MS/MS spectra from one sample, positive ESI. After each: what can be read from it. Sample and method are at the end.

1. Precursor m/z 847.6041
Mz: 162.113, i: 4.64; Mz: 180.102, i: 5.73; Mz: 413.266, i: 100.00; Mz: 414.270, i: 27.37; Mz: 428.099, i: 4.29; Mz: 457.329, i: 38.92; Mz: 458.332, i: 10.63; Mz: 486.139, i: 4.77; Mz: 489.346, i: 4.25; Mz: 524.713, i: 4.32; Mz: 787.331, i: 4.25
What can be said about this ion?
No confident match or formula. tR 4.7 min.

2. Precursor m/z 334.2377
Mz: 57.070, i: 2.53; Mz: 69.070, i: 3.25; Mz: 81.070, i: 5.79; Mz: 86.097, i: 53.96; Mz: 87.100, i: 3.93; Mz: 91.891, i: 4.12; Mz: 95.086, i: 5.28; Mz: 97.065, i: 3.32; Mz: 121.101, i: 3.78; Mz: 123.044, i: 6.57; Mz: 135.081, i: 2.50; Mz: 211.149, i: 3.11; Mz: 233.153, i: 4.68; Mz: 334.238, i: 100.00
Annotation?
Composition C20H32NO3+; not identified further. tR 4.8 min.
Annotated peaks: 57.070: C4H9+ | 69.070: C5H9+ | 81.070: C6H9+ | 86.097: C5H12N+ | 95.086: C7H11+ | 97.065: C6H9O+ | 121.101: C9H13+ | 123.044: C7H7O2+ | 135.081: C9H11O+ | 233.153: C15H21O2+ | 334.238: C20H32NO3+ (precursor)

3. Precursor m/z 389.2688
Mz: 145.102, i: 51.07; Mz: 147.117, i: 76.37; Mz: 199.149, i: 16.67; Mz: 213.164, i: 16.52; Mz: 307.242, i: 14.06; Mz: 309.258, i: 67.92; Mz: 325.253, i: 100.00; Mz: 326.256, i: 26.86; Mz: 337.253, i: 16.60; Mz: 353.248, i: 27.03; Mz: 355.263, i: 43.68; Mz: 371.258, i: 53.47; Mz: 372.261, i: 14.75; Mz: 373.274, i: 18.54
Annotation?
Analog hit: 12-Ketolithocholic acid | CC(CCC(=O)O)C1CCC2C3CCC4CC(O)CCC4(C)C3CC(=O)C12C | [M+H]+ | delta -2.0157 | -H2. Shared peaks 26, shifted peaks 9. Ion C24H37O4+, neutral C24H36O4. The formula is firmer than the structure. tR 4.8 min.
Annotated peaks: 145.102: C11H13+ | 147.117: C11H15+ | 199.149: C15H19+ | 213.164: C16H21+ | 307.242: C23H31+ loss of CH6O4 | 309.258: C23H33+ loss of CH4O4 | 325.253: C23H33O+ loss of CH2O2 + H2O | 353.248: C24H33O2+ loss of 2 H2O | 371.258: C24H35O3+ loss of H2O

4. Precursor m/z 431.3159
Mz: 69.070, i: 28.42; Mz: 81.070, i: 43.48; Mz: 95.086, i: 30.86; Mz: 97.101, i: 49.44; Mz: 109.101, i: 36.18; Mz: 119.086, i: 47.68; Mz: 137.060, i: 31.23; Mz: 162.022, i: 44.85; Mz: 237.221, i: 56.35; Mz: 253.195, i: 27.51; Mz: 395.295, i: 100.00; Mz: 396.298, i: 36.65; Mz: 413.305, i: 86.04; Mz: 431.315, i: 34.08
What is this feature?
Composition C27H43O4+; not identified further. tR 4.7 min.
Annotated peaks: 69.070: C5H9+ | 81.070: C6H9+ | 95.086: C7H11+ | 97.101: C7H13+ | 109.101: C8H13+ | 119.086: C9H11+ | 137.060: C8H9O2+ | 237.221: C16H29O+ | 253.195: C19H25+ | 395.295: C27H39O2+ loss of 2 H2O | 413.305: C27H41O3+ loss of H2O | 431.315: C27H43O4+ (precursor)

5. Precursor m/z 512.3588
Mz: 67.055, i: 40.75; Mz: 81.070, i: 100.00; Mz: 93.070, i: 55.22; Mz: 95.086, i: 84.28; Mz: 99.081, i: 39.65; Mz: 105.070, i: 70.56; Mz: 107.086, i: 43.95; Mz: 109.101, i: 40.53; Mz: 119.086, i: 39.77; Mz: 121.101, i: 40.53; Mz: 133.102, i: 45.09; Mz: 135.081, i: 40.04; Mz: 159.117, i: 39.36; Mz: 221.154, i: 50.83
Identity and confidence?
Ion C28H50NO7+, likely [M+NH4]+ of C28H46O7; structure open. tR 4.8 min.
Annotated peaks: 67.055: C5H7+ | 81.070: C6H9+ | 93.070: C7H9+ | 95.086: C7H11+ | 99.081: C6H11O+ | 105.070: C8H9+ | 107.086: C8H11+ | 109.101: C8H13+ | 119.086: C9H11+ | 121.101: C9H13+ | 133.102: C10H13+ | 135.081: C9H11O+ | 159.117: C12H15+ | 221.154: C14H21O2+
Chance of each structure for C28H46O7 [M+NH4]+: 0.11 Pladienolide A, CCC(O)C(C)C1OC1CC(C)C=CC=C(C)C1OC(=O)CC(O)CCC(C)(O)C(O)C=CC1C | 0.11 CCC(O)C(C)C1OC1CC(C)C=CC=CC1OC(=O)C(C)C(O)CCC(C)(O)C(O)C=CC1C | 0.05 CC=CCCC(O)C1CCC(C(O)CCCCCC(=O)CCCCC2CC(CC(C)=O)C(=O)O2)O1 | 0.73 other

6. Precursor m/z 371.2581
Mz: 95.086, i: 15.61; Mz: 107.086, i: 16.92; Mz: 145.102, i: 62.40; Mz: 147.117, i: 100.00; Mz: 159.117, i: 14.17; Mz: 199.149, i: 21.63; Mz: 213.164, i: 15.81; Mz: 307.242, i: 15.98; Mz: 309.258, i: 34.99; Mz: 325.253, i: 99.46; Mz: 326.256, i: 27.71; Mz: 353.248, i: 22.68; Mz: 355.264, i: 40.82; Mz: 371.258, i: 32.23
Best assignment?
Precursor ion composition C24H35O3+; no structure assigned. May be an in-source fragment of scan 3. tR 4.8 min.
Annotated peaks: 95.086: C7H11+ | 107.086: C8H11+ | 145.102: C11H13+ | 147.117: C11H15+ | 159.117: C12H15+ | 199.149: C15H19+ | 213.164: C16H21+ | 307.242: C23H31+ loss of CH2O2 + H2O | 309.258: C23H33+ loss of CH2O3 | 325.253: C23H33O+ loss of CH2O2 | 353.248: C24H33O2+ loss of H2O | 371.258: C24H35O3+ (precursor)

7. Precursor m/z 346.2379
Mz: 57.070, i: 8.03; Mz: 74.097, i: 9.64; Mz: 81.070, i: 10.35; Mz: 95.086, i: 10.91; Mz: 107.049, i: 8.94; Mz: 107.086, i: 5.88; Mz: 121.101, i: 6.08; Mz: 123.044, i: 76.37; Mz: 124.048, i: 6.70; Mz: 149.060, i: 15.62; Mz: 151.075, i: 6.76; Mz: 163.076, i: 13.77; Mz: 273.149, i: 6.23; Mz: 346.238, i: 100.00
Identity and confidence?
Ion C21H32NO3+, likely [M+H]+ of C21H31NO3; structure open. Likely class: Phenols. tR 4.9 min.
Annotated peaks: 57.070: C4H9+ | 74.097: C4H12N+ | 81.070: C6H9+ | 95.086: C7H11+ | 107.049: C7H7O+ | 107.086: C8H11+ | 121.101: C9H13+ | 123.044: C7H7O2+ | 149.060: C9H9O2+ | 151.075: C9H11O2+ | 163.076: C10H11O2+ | 273.149: C17H21O3+ loss of C4H11N | 346.238: C21H32NO3+ (precursor)
Chance of each structure for C21H31NO3 [M+H]+: 0.21 CC(C)CNC(=O)C=CC=CCCCCCCc1ccc(O)c(O)c1 (in silico) | 0.79 other

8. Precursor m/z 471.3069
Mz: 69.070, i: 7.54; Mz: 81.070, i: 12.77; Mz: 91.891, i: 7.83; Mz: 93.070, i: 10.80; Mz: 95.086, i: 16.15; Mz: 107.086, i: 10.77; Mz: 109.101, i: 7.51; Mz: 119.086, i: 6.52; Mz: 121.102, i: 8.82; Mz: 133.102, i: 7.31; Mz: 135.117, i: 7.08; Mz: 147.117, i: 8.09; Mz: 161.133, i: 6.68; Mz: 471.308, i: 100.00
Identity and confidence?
Ion formula probably C27H44NaO5+. Another ion of the same compound would help confirm this. tR 4.7 min.
Annotated peaks: 69.070: C5H9+ | 81.070: C6H9+ | 93.070: C7H9+ | 95.086: C7H11+ | 107.086: C8H11+ | 109.101: C8H13+ | 119.086: C9H11+ | 121.102: C9H13+ | 133.102: C10H13+ | 135.117: C10H15+ | 147.117: C11H15+ | 161.133: C12H17+ | 471.308: C27H44NaO5+ (precursor)

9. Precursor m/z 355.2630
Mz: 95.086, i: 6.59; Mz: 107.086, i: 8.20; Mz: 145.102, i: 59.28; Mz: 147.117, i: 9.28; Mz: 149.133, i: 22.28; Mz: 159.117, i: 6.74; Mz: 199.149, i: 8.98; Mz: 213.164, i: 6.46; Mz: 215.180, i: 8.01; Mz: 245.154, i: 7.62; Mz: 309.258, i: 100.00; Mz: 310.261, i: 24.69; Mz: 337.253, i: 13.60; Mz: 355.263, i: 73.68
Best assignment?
Composition C24H35O2+; not identified further. Likely class: Steroids and steroid derivatives. tR 4.7 min.
Annotated peaks: 95.086: C7H11+ | 107.086: C8H11+ | 145.102: C11H13+ | 147.117: C11H15+ | 149.133: C11H17+ | 159.117: C12H15+ | 199.149: C15H19+ | 213.164: C16H21+ | 215.180: C16H23+ | 245.154: C16H21O2+ | 309.258: C23H33+ loss of CH2O2 | 337.253: C24H33O+ loss of H2O | 355.263: C24H35O2+ (precursor)

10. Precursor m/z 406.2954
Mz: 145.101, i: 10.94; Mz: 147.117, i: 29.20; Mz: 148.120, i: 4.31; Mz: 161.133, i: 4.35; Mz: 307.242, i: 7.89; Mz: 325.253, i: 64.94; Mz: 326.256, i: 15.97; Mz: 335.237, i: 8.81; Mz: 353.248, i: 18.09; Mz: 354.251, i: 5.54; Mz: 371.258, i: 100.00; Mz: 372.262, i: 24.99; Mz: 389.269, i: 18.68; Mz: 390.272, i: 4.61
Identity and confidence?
Composition C24H40NO4+; not identified further. Likely class: Steroids and steroid derivatives. tR 4.8 min.
Annotated peaks: 145.101: C11H13+ | 147.117: C11H15+ | 161.133: C12H17+ | 307.242: C23H31+ loss of CH9NO4 | 325.253: C23H33O+ loss of CH7NO3 | 335.237: C24H31O+ loss of H9NO3 | 353.248: C24H33O2+ loss of 2 H2O + NH3 | 371.258: C24H35O3+ loss of H2O + NH3 | 389.269: C24H37O4+ loss of NH3

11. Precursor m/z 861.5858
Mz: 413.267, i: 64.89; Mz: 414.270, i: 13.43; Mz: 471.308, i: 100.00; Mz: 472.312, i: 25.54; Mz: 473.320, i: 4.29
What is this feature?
Not annotated. tR 4.7 min.

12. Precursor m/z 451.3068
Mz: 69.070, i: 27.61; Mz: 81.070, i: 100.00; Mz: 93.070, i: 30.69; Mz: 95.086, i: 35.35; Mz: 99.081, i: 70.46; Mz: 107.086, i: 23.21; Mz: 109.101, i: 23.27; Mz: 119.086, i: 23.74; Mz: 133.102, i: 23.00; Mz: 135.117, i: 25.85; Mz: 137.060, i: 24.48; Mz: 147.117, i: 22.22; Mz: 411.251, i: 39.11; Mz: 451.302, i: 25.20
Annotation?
Composition C26H43O6+; not identified further. tR 4.8 min.
Annotated peaks: 69.070: C5H9+ | 81.070: C6H9+ | 93.070: C7H9+ | 95.086: C7H11+ | 99.081: C6H11O+ | 107.086: C8H11+ | 109.101: C8H13+ | 119.086: C9H11+ | 133.102: C10H13+ | 135.117: C10H15+ | 137.060: C8H9O2+ | 147.117: C11H15+ | 451.302: C26H43O6+ (precursor)

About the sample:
Sample origin: Homo sapiens
Acquired on: Q Exactive
Preparation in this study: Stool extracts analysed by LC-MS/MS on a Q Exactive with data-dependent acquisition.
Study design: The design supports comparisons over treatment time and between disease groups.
Run details: time: week 2; material: feces; clinical group: ulcerative colitis
Data set: Untargeted Metabolomics Samples UCSD
